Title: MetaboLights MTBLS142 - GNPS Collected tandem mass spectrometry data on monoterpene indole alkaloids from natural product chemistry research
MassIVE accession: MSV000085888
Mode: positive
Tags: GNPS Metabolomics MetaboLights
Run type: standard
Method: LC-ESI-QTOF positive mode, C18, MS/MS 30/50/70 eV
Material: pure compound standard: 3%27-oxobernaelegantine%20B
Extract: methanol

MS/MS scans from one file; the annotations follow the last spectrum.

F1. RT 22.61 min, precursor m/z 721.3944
m_z 122.096 int 7 assignment C8H12N+; m_z 128.070 int 22 assignment C6H10NO2+; m_z 130.064 int 14 assignment C9H8N+ indolylmethyl (quinolinium); m_z 144.080 int 5 assignment C10H10N+; m_z 150.091 int 10 assignment C9H12NO+; m_z 168.081 int 5 assignment C12H10N+; m_z 182.116 int 100 assignment C10H16NO2+; m_z 182.235 int 7; m_z 183.120 int 12; m_z 194.085 int 6; m_z 228.101 int 5 assignment C14H14NO2+; m_z 248.140 int 5 assignment C13H18N3O2+; m_z 250.126 int 10; m_z 254.118 int 5 assignment C16H16NO2+; m_z 264.137 int 5 assignment C18H18NO+; m_z 265.101 int 6 assignment C21H13+; m_z 281.164 int 10 assignment C18H21N2O+; m_z 307.179 int 67; m_z 307.331 int 5; m_z 308.180 int 18; m_z 335.174 int 8; m_z 339.205 int 6; m_z 395.195 int 93; m_z 395.365 int 7; m_z 396.198 int 25; m_z 397.202 int 4; m_z 409.209 int 6; m_z 721.394 int 5 assignment precursor
F2. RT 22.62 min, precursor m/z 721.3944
m_z 122.095 int 47 assignment C8H12N+; m_z 123.102 int 11; m_z 128.070 int 36 assignment C6H10NO2+; m_z 130.064 int 53 assignment C9H8N+; m_z 144.080 int 13 assignment C10H10N+; m_z 150.091 int 32 assignment C9H12NO+; m_z 156.080 int 10 assignment C11H10N+; m_z 168.080 int 27 assignment C12H10N+; m_z 180.085 int 16; m_z 182.116 int 99; m_z 183.118 int 12; m_z 194.089 int 28; m_z 196.080 int 14; m_z 222.106 int 15; m_z 236.138 int 11 assignment C12H18N3O2+; m_z 237.106 int 11; m_z 248.140 int 11 assignment C13H18N3O2+; m_z 250.130 int 11 assignment C10H20NO6+; m_z 252.105 int 10; m_z 265.096 int 100 assignment C16H13N2O2+; m_z 266.102 int 26; m_z 277.132 int 11 assignment C18H17N2O+; m_z 279.163 int 12 assignment C10H23N4O5+; m_z 307.179 int 24; m_z 335.174 int 45; m_z 336.177 int 11; m_z 395.195 int 76; m_z 396.199 int 20
F3. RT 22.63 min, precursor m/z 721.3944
m_z 128.070 int 2 assignment C6H10NO2+; m_z 150.091 int 1 assignment C9H12NO+; m_z 182.116 int 41 assignment C10H16NO2+; m_z 182.235 int 3; m_z 183.120 int 5; m_z 228.101 int 1 assignment C14H14NO2+; m_z 250.123 int 1 assignment C17H16NO+; m_z 254.116 int 1; m_z 281.163 int 4; m_z 282.158 int 1 assignment C17H20N3O+; m_z 307.179 int 34; m_z 307.331 int 2; m_z 308.181 int 9; m_z 309.181 int 1; m_z 339.205 int 11; m_z 340.209 int 3; m_z 383.195 int 1; m_z 395.195 int 10; m_z 396.198 int 3; m_z 409.209 int 1; m_z 572.309 int 1; m_z 590.320 int 1; m_z 689.368 int 5 assignment C42H49N4O5+; m_z 690.358 int 9 assignment C42H48N3O6+; m_z 691.359 int 4; m_z 692.360 int 1; m_z 719.379 int 2; m_z 721.395 int 100 assignment precursor

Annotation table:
F1 (721.3944): [M+H]+ of 3'-oxotabernaelegantine B (C43H52N4O6); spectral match. C1C(c2cc3c4c([nH]c3cc2OC)C2(C(=O)OC)CC3CC(CC)C2N(CC4)C3=O)c2[nH]c3ccccc3c2CC2C(C(=O)OC)C1C(CC)CN2C
F2 (721.3944): [M+H]+ of C43H52N4O6. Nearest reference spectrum 3'-oxotabernaelegantine B, CCC1CN(C)C2Cc3c([nH]c4ccccc34)C(c3cc4c5c([nH]c4cc3OC)C3(C(=O)OC)CC4CC(CC)C3N(CC5)C4=O)CC1C2C(=O)OC; the fit is partial, so an isomer is as likely.
F3 (721.3944): Formula C43H52N4O6, ion [M+H]+. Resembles 3'-oxotabernaelegantine B (CCC1CN(C)C2Cc3c([nH]c4ccccc34)C(c3cc4c5c([nH]c4cc3OC)C3(C(=O)OC)CC4CC(CC)C3N(CC5)C4=O)CC1C2C(=O)OC) but not peak for peak; possibly an isomer.
